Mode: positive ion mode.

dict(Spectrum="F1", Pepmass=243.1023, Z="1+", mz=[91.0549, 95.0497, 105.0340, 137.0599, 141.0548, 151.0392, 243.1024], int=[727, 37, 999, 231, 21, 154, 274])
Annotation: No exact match. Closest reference: 4-Hydroxychalcone, O=C(C=Cc1ccc(O)cc1)c1ccccc1 ([M+H]+ 225.0910), shifted by +18.0106 (+H2O). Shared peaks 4, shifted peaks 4. That gives C15H15O3+. The link is tentative. Eluted at 8.1 min.
Peak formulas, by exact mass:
  91.0549 C7H7+
  95.0497 C6H7O+
  105.0340 C7H5O+
  137.0599 C8H9O2+
  141.0548 C7H9O3+
  243.1024 C15H15O3+ (precursor)

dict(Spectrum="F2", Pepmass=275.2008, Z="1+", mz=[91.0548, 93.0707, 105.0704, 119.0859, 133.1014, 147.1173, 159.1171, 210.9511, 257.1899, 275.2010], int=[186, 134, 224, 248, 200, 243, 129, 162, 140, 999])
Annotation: Ion formula C18H27O2+; adduct and structure open. Class: Fatty Acyls. Eluted at 8.1 min.
Peak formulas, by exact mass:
  91.0548 C7H7+
  93.0707 C7H9+
  105.0704 C8H9+
  119.0859 C9H11+
  133.1014 C10H13+
  147.1173 C11H15+
  159.1171 C12H15+
  257.1899 C18H25O+
  275.2010 C18H27O2+ (precursor)

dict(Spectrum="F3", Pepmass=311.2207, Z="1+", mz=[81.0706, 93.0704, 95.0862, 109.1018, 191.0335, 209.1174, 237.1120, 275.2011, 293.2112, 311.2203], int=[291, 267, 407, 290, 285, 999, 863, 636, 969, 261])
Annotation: Ion formula C18H31O4+; adduct and structure open. Class: Fatty Acyls. Eluted at 8.2 min.
Peak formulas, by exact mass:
  81.0706 C6H9+
  93.0704 C7H9+
  95.0862 C7H11+
  109.1018 C8H13+
  209.1174 C12H17O3+
  275.2011 C18H27O2+
  293.2112 C18H29O3+
  311.2203 C18H31O4+ (precursor)

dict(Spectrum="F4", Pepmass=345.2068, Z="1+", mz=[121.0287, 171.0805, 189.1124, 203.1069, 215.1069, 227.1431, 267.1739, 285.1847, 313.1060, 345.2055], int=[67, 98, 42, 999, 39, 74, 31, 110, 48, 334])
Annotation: Ion formula C21H29O4+; adduct and structure open. Class: Prenol lipids. Eluted at 8.4 min.
Peak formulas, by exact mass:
  121.0287 C7H5O2+
  171.0805 C12H11O+
  189.1124 C9H17O4+
  203.1069 C13H15O2+
  227.1431 C16H19O+
  345.2055 C21H29O4+ (precursor)

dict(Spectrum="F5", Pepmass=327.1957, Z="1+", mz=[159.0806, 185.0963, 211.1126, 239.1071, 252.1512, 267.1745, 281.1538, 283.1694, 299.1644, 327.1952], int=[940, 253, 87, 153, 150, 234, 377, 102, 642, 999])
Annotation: Ion formula C21H27O3+; adduct and structure open. Eluted at 8.4 min.
Peak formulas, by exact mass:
  159.0806 C11H11O+
  185.0963 C13H13O+
  211.1126 C15H15O+
  239.1071 C16H15O2+
  252.1512 C18H20O+•
  267.1745 C19H23O+
  281.1538 C19H21O2+
  283.1694 C19H23O2+
  299.1644 C19H23O3+
  327.1952 C21H27O3+ (precursor)

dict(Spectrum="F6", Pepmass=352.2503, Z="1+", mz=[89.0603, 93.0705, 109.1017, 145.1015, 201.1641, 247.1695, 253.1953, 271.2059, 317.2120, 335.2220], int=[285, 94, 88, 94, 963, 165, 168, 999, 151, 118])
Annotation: Ion C20H34NO4+, likely [M+NH4]+ of C20H30O4; structure open. Eluted at 8.4 min.
Ranked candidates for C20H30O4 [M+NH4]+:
  CC12CCC3(C1)C(=O)CC1C(C)(C(=O)O)CCCC1(C)C3C(O)C2: 6%
  CC12CCOC1C1C(=O)CC3C(C)(C(=O)O)CCCC3(C)C1CC2: 5%
  other: 89%
Peak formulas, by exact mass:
  93.0705 C7H9+
  109.1017 C8H13+
  145.1015 C11H13+
  201.1641 C15H21+
  247.1695 C16H23O2+
  253.1953 C19H25+
  271.2059 C19H27O+
  317.2120 C20H29O3+
  335.2220 C20H31O4+

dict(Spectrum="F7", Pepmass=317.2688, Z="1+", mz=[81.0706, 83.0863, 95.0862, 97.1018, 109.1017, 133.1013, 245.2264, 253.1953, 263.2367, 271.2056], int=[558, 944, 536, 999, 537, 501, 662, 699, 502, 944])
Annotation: Ion C18H37O4+, likely [M+H]+ of C18H36O4; structure open. Class: Fatty Acyls. Eluted at 8.4 min.
Peak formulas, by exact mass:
  81.0706 C6H9+
  83.0863 C6H11+
  95.0862 C7H11+
  97.1018 C7H13+
  109.1017 C8H13+
  133.1013 C10H13+
  245.2264 C18H29+

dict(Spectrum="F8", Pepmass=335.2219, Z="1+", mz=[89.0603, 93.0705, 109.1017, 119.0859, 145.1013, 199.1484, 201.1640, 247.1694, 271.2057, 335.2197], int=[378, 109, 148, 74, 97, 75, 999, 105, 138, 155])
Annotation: Ion formula C20H31O4+; adduct and structure open. Eluted at 8.4 min.
Peak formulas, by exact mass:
  93.0705 C7H9+
  109.1017 C8H13+
  119.0859 C9H11+
  145.1013 C11H13+
  199.1484 C15H19+
  201.1640 C15H21+
  247.1694 C16H23O2+
  271.2057 C19H27O+
  335.2197 C20H31O4+ (precursor)

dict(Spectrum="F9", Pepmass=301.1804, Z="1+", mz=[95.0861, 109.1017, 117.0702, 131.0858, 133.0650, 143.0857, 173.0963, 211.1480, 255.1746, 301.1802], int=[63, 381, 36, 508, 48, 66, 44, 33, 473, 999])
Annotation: Ion C19H25O3+, likely [M+H]+ of C19H24O3; structure open. Class: Prenol lipids. Eluted at 8.5 min.
Ranked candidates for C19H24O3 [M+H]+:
  Angustanoic acid G, CC(=O)c1ccc2c(c1)CCC1C(C)(C(=O)O)CCCC21C: 49%
  other: 51%
Peak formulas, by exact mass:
  95.0861 C7H11+
  109.1017 C8H13+
  117.0702 C9H9+
  131.0858 C10H11+
  133.0650 C9H9O+
  143.0857 C11H11+
  173.0963 C12H13O+
  211.1480 C16H19+
  255.1746 C18H23O+
  301.1802 C19H25O3+ (precursor)

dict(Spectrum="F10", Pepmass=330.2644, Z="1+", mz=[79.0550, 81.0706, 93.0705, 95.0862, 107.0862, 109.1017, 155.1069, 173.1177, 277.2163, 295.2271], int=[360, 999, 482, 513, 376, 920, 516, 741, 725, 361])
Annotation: Ion formula C18H36NO4+; adduct and structure open. Eluted at 8.5 min.
Peak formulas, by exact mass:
  79.0550 C6H7+
  81.0706 C6H9+
  93.0705 C7H9+
  95.0862 C7H11+
  107.0862 C8H11+
  109.1017 C8H13+
  155.1069 C9H15O2+
  173.1177 C9H17O3+
  277.2163 C18H29O2+
  295.2271 C18H31O3+

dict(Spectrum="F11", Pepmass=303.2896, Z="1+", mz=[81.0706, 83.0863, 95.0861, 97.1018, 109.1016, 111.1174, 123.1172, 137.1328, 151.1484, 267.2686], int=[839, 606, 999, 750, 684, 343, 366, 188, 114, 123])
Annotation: Ion C18H39O3+, likely [M+H]+ of C18H38O3; structure open. Class: Fatty Acyls. Eluted at 8.6 min.
Ranked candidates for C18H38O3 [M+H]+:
  octadecane-1,4,18-triol, OCCCCCCCCCCCCCCC(O)CCCO: 8%
  octadecane-1,9,18-triol, OCCCCCCCCCC(O)CCCCCCCCO: 3%
  other: 89%
Peak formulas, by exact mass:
  81.0706 C6H9+
  83.0863 C6H11+
  95.0861 C7H11+
  97.1018 C7H13+
  109.1016 C8H13+
  111.1174 C8H15+
  123.1172 C9H15+
  137.1328 C10H17+
  151.1484 C11H19+
  267.2686 C18H35O+

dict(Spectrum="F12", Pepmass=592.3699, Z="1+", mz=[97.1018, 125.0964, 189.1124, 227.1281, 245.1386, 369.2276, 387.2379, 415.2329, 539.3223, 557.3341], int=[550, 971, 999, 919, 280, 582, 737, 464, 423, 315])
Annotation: Ion C29H54NO11+, likely [M+NH4]+ of C29H50O11; structure open. Eluted at 8.6 min.
Peak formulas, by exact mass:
  97.1018 C7H13+
  125.0964 C8H13O+
  189.1124 C9H17O4+
  227.1281 C12H19O4+
  245.1386 C12H21O5+
  369.2276 C20H33O6+
  387.2379 C20H35O7+
  415.2329 C21H35O8+
  539.3223 C29H47O9+
  557.3341 C29H49O10+

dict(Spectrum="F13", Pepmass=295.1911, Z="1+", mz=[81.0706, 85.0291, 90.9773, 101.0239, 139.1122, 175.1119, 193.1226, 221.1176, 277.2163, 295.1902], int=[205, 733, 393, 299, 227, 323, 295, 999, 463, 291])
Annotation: Ion formula C17H27O4+; adduct and structure open. Eluted at 8.6 min.
Peak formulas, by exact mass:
  81.0706 C6H9+
  85.0291 C4H5O2+
  101.0239 C4H5O3+
  139.1122 C9H15O+
  175.1119 C12H15O+
  193.1226 C12H17O2+
  221.1176 C13H17O3+
  295.1902 C17H27O4+ (precursor)

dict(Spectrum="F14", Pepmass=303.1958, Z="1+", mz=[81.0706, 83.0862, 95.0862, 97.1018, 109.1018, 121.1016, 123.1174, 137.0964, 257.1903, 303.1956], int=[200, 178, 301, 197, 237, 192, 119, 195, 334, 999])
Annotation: Ion formula C19H27O3+; adduct and structure open. Eluted at 8.6 min.
Peak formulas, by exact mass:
  81.0706 C6H9+
  83.0862 C6H11+
  95.0862 C7H11+
  97.1018 C7H13+
  109.1018 C8H13+
  121.1016 C9H13+
  123.1174 C9H15+
  137.0964 C9H13O+
  257.1903 C18H25O+
  303.1956 C19H27O3+ (precursor)

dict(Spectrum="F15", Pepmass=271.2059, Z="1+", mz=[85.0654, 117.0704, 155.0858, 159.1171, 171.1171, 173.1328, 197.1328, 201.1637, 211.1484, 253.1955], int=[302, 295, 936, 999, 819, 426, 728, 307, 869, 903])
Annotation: Ion formula C19H27O+; adduct and structure open. Eluted at 8.7 min.
Peak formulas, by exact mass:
  85.0654 C5H9O+
  117.0704 C9H9+
  155.0858 C12H11+
  159.1171 C12H15+
  171.1171 C13H15+
  173.1328 C13H17+
  197.1328 C15H17+
  201.1637 C15H21+
  211.1484 C16H19+
  253.1955 C19H25+

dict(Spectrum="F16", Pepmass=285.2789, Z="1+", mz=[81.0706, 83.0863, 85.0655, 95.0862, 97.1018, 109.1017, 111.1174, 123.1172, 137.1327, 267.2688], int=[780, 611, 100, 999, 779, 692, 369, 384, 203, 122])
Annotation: Level 3: related to FA 18:2, with +H4 (+4.0313 Da). 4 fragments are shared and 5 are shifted. Likely C18H36O2, observed as [M+H]+. Probably four more hydrogens; the site is not known. The formula is firmer than the structure. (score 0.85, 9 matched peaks). Eluted at 8.7 min.
Peak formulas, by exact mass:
  81.0706 C6H9+
  83.0863 C6H11+
  95.0862 C7H11+
  97.1018 C7H13+
  109.1017 C8H13+
  111.1174 C8H15+
  123.1172 C9H15+
  137.1327 C10H17+

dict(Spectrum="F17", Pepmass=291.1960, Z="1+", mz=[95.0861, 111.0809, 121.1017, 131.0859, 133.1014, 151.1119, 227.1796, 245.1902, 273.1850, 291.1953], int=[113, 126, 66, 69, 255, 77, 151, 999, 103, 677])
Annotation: Ion formula C18H27O3+; adduct and structure open. Eluted at 8.7 min.
Peak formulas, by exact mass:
  95.0861 C7H11+
  111.0809 C7H11O+
  121.1017 C9H13+
  131.0859 C10H11+
  133.1014 C10H13+
  151.1119 C10H15O+
  227.1796 C17H23+
  245.1902 C17H25O+
  273.1850 C18H25O2+
  291.1953 C18H27O3+ (precursor)

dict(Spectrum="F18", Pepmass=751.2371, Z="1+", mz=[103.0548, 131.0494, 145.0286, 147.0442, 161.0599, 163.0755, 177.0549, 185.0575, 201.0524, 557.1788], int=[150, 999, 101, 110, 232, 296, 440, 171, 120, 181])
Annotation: Ion C40H40NaO13+, likely [M+Na]+ of C40H40O13; structure open. Eluted at 8.7 min.
Ranked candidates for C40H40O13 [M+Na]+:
  COc1cc(C=CC(=O)OCC=Cc2ccc(OC(COC(=O)C=Cc3ccc(O)c(OC)c3)C(O)c3ccc(O)c(OC)c3)c(OC)c2)ccc1O (in silico): 19%
  other: 81%
Peak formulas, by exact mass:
  103.0548 C8H7+
  131.0494 C9H7O+
  145.0286 C9H5O2+
  147.0442 C9H7O2+
  161.0599 C10H9O2+
  163.0755 C10H11O2+
  177.0549 C10H9O3+
  185.0575 C10H10NaO2+
  201.0524 C10H10NaO3+
  557.1788 C30H30NaO9+

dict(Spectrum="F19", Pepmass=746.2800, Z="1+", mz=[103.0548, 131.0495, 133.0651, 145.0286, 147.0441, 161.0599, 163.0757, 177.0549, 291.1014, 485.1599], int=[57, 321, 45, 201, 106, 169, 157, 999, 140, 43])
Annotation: Ion C40H44NO13+, likely [M+NH4]+ of C40H40O13; structure open. Eluted at 8.7 min.
Ranked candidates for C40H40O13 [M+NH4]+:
  COc1cc(C=CC(=O)OCC=Cc2ccc(OC(COC(=O)C=Cc3ccc(O)c(OC)c3)C(O)c3ccc(O)c(OC)c3)c(OC)c2)ccc1O (in silico): 22%
  other: 78%
Peak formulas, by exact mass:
  103.0548 C8H7+
  131.0495 C9H7O+
  133.0651 C9H9O+
  145.0286 C9H5O2+
  147.0441 C9H7O2+
  161.0599 C10H9O2+
  163.0757 C10H11O2+
  177.0549 C10H9O3+
  485.1599 C29H25O7+

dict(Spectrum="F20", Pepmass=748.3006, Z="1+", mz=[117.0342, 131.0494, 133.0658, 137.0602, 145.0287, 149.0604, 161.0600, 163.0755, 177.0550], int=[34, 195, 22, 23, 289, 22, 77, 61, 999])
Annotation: Ion C40H46NO13+, likely [M+NH4]+ of C40H42O13; structure open. Eluted at 8.8 min.
Ranked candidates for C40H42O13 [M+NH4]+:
  Erythro-carolignan E, COc1cc(C=CC(=O)OCCCc2ccc(OC(COC(=O)C=Cc3ccc(O)c(OC)c3)C(O)c3ccc(O)c(OC)c3)c(OC)c2)ccc1O: 49%
  COc1ccc(C(O)C(COC(=O)C=Cc2ccc(O)c(OC)c2)Oc2ccc(CCCOC(=O)C=Cc3ccc(O)c(OC)c3)cc2OC)cc1O: 4%
  other: 47%
Peak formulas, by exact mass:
  131.0494 C9H7O+
  145.0287 C9H5O2+
  161.0600 C10H9O2+
  163.0755 C10H11O2+
  177.0550 C10H9O3+

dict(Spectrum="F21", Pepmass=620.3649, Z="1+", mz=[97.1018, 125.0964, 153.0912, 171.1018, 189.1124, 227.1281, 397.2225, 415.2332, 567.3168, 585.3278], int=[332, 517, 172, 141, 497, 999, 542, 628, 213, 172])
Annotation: Ion formula probably C30H54NO12+. Eluted at 8.8 min.
Peak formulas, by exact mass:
  97.1018 C7H13+
  125.0964 C8H13O+
  153.0912 C9H13O2+
  171.1018 C9H15O3+
  189.1124 C9H17O4+
  227.1281 C12H19O4+
  397.2225 C21H33O7+
  415.2332 C21H35O8+
  567.3168 C30H47O10+
  585.3278 C30H49O11+

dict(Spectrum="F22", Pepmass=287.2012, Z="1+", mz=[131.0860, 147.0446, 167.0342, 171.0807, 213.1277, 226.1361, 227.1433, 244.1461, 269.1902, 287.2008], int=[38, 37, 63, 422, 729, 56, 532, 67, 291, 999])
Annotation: Ion formula C19H27O2+; adduct and structure open. Class: Prenol lipids. Eluted at 8.9 min.
Peak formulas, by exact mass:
  131.0860 C10H11+
  147.0446 C9H7O2+
  171.0807 C12H11O+
  213.1277 C15H17O+
  227.1433 C16H19O+
  269.1902 C19H25O+
  287.2008 C19H27O2+ (precursor)

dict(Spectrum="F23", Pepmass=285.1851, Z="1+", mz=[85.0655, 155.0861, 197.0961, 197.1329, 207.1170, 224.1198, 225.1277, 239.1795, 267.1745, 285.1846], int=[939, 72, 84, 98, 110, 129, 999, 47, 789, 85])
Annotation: Ion formula C19H25O2+; adduct and structure open. Eluted at 9.0 min.
Peak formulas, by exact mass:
  85.0655 C5H9O+
  155.0861 C12H11+
  197.0961 C14H13O+
  197.1329 C15H17+
  207.1170 C16H15+
  224.1198 C16H16O+•
  225.1277 C16H17O+
  239.1795 C18H23+
  267.1745 C19H23O+
  285.1846 C19H25O2+ (precursor)

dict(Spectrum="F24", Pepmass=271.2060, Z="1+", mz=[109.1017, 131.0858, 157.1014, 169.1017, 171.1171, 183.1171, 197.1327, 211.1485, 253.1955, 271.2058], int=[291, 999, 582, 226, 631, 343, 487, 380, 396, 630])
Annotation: Ion formula C19H27O+; adduct and structure open. Class: Prenol lipids. Eluted at 9.1 min.
Peak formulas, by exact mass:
  109.1017 C8H13+
  131.0858 C10H11+
  157.1014 C12H13+
  169.1017 C13H13+
  171.1171 C13H15+
  183.1171 C14H15+
  197.1327 C15H17+
  211.1485 C16H19+
  253.1955 C19H25+
  271.2058 C19H27O+ (precursor)

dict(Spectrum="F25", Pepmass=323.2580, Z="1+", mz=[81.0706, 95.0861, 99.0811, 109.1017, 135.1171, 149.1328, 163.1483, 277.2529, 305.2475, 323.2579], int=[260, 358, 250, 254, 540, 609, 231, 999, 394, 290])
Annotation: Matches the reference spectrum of Imbricatolic Acid. Formula C20H34O3, ion [M+H]+, structure C=C1CCC2C(C)(C(=O)O)CCCC2(C)C1CCC(C)CCO. Belongs to Lipids and lipid-like molecules / Prenol lipids. Eluted at 9.3 min.
Peak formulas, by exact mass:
  81.0706 C6H9+
  95.0861 C7H11+
  99.0811 C6H11O+
  109.1017 C8H13+
  135.1171 C10H15+
  149.1328 C11H17+
  163.1483 C12H19+
  277.2529 C19H33O+
  323.2579 C20H35O3+ (precursor)

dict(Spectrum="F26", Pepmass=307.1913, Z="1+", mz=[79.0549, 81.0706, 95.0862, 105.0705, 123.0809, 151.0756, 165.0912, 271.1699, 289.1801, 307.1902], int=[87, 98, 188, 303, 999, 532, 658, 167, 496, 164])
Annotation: Ion formula C18H27O4+; adduct and structure open. Eluted at 9.3 min.
Peak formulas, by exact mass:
  79.0549 C6H7+
  81.0706 C6H9+
  95.0862 C7H11+
  105.0705 C8H9+
  123.0809 C8H11O+
  151.0756 C9H11O2+
  165.0912 C10H13O2+
  271.1699 C18H23O2+
  289.1801 C18H25O3+
  307.1902 C18H27O4+ (precursor)

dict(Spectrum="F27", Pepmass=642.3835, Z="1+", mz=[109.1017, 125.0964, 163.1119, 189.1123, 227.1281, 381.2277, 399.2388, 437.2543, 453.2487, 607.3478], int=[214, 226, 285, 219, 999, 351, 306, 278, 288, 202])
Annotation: Ion C33H56NO11+, likely [M+NH4]+ of C33H52O11; structure open. Eluted at 9.6 min.
Peak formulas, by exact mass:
  109.1017 C8H13+
  125.0964 C8H13O+
  163.1119 C11H15O+
  189.1123 C9H17O4+
  227.1281 C12H19O4+
  381.2277 C21H33O6+
  399.2388 C21H35O7+
  437.2543 C24H37O7+
  453.2487 C24H37O8+
  607.3478 C33H51O10+

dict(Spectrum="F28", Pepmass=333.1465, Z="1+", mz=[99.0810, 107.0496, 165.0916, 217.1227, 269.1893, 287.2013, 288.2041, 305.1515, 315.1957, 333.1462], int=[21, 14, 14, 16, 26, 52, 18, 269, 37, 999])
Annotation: Ion formula C20H22NaO3+; adduct and structure open. This ion alone may not settle the call. Eluted at 9.6 min.
Peak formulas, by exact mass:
  99.0810 C6H11O+
  107.0496 C7H7O+
  165.0916 C10H13O2+
  217.1227 C14H17O2+
  305.1515 C19H22NaO2+
  333.1462 C20H22NaO3+ (precursor)

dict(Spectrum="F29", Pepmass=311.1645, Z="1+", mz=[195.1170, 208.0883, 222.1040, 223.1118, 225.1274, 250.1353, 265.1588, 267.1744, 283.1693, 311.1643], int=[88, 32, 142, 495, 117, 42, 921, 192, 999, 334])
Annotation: Ion formula C20H23O3+; adduct and structure open. Eluted at 9.6 min.
Peak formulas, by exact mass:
  195.1170 C15H15+
  222.1040 C16H14O+•
  223.1118 C16H15O+
  225.1274 C16H17O+
  265.1588 C19H21O+
  267.1744 C19H23O+
  283.1693 C19H23O2+
  311.1643 C20H23O3+ (precursor)

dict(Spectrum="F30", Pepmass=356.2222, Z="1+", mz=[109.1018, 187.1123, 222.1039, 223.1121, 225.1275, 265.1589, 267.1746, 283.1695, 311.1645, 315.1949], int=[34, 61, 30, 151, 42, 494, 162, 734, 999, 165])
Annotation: Ion formula C22H30NO3+; adduct and structure open. This ion alone may not settle the call. Eluted at 9.6 min.
Peak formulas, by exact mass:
  187.1123 C13H15O+
  223.1121 C16H15O+
  225.1275 C16H17O+
  265.1589 C19H21O+
  267.1746 C19H23O+
  283.1695 C19H23O2+
  311.1645 C20H23O3+

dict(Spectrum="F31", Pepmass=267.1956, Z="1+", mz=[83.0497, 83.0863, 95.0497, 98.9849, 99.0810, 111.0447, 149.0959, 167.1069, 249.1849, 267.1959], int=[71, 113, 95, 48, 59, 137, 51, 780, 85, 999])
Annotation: Ion formula C16H27O3+; adduct and structure open. Eluted at 9.6 min.
Peak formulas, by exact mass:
  83.0497 C5H7O+
  83.0863 C6H11+
  95.0497 C6H7O+
  99.0810 C6H11O+
  111.0447 C6H7O2+
  149.0959 C10H13O+
  167.1069 C10H15O2+
  249.1849 C16H25O2+
  267.1959 C16H27O3+ (precursor)

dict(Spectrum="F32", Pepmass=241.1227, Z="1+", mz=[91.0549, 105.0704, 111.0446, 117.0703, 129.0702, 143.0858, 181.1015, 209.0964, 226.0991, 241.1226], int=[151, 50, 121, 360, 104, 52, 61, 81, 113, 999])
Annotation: Ion formula C16H17O2+; adduct and structure open. Eluted at 9.7 min.
Peak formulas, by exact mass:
  91.0549 C7H7+
  105.0704 C8H9+
  111.0446 C6H7O2+
  117.0703 C9H9+
  129.0702 C10H9+
  143.0858 C11H11+
  181.1015 C14H13+
  209.0964 C15H13O+
  226.0991 C15H14O2+•
  241.1226 C16H17O2+ (precursor)

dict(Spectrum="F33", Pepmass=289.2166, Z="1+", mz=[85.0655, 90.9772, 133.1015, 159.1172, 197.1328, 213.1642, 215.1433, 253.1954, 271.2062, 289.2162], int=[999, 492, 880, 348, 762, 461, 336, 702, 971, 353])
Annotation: Ion formula C19H29O2+; adduct and structure open. Eluted at 9.7 min.
Peak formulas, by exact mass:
  85.0655 C5H9O+
  133.1015 C10H13+
  159.1172 C12H15+
  213.1642 C16H21+
  215.1433 C15H19O+
  253.1954 C19H25+
  271.2062 C19H27O+
  289.2162 C19H29O2+ (precursor)

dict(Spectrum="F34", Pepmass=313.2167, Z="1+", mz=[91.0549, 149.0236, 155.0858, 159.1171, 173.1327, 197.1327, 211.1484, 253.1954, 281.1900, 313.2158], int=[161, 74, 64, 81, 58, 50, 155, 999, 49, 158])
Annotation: Ion formula C21H29O2+; adduct and structure open. Class: Prenol lipids. Eluted at 9.8 min.
Peak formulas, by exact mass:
  91.0549 C7H7+
  155.0858 C12H11+
  159.1171 C12H15+
  173.1327 C13H17+
  197.1327 C15H17+
  211.1484 C16H19+
  253.1954 C19H25+
  281.1900 C20H25O+
  313.2158 C21H29O2+ (precursor)

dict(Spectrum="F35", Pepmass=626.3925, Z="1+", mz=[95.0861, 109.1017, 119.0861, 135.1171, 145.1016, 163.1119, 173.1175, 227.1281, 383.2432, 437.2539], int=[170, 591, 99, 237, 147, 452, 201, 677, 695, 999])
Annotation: Ion C33H56NO10+, likely [M+NH4]+ of C33H52O10; structure open. Class: Glycerolipids. Eluted at 9.9 min.
Peak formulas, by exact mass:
  95.0861 C7H11+
  109.1017 C8H13+
  119.0861 C9H11+
  135.1171 C10H15+
  145.1016 C11H13+
  163.1119 C11H15O+
  173.1175 C9H17O3+
  227.1281 C12H19O4+
  383.2432 C21H35O6+
  437.2539 C24H37O7+

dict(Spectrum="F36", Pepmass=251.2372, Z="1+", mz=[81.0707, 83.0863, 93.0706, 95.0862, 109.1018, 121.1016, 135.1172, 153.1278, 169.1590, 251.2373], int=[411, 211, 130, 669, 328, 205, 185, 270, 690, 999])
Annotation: Ion formula C17H31O+; adduct and structure open. Eluted at 9.9 min.
Peak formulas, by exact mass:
  81.0707 C6H9+
  83.0863 C6H11+
  93.0706 C7H9+
  95.0862 C7H11+
  109.1018 C8H13+
  121.1016 C9H13+
  135.1172 C10H15+
  153.1278 C10H17O+
  169.1590 C11H21O+
  251.2373 C17H31O+ (precursor)

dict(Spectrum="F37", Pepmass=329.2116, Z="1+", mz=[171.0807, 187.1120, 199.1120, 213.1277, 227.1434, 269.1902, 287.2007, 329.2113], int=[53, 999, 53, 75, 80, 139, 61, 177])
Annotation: Ion formula C21H29O3+; adduct and structure open. Class: Prenol lipids. Eluted at 10.0 min.
Peak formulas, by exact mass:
  171.0807 C12H11O+
  187.1120 C13H15O+
  199.1120 C14H15O+
  213.1277 C15H17O+
  227.1434 C16H19O+
  269.1902 C19H25O+
  287.2007 C19H27O2+
  329.2113 C21H29O3+ (precursor)

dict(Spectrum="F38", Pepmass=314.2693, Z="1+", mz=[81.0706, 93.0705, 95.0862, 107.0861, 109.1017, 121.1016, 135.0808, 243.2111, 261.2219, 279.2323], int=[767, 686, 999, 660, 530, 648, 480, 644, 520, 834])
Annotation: Ion formula C18H36NO3+; adduct and structure open. Eluted at 10.1 min.
Peak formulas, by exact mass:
  81.0706 C6H9+
  93.0705 C7H9+
  95.0862 C7H11+
  107.0861 C8H11+
  109.1017 C8H13+
  121.1016 C9H13+
  135.0808 C9H11O+
  243.2111 C18H27+
  261.2219 C18H29O+
  279.2323 C18H31O2+

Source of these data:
Species: Mus musculus
Acquired on: Q Exactive
Preparation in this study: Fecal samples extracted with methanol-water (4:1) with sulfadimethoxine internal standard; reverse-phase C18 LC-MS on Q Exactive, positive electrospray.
Sample: extract: methanol-water (4:1); health: healthy; method: C18 reverse phase, positive ESI, Q Exactive; material: feces
Data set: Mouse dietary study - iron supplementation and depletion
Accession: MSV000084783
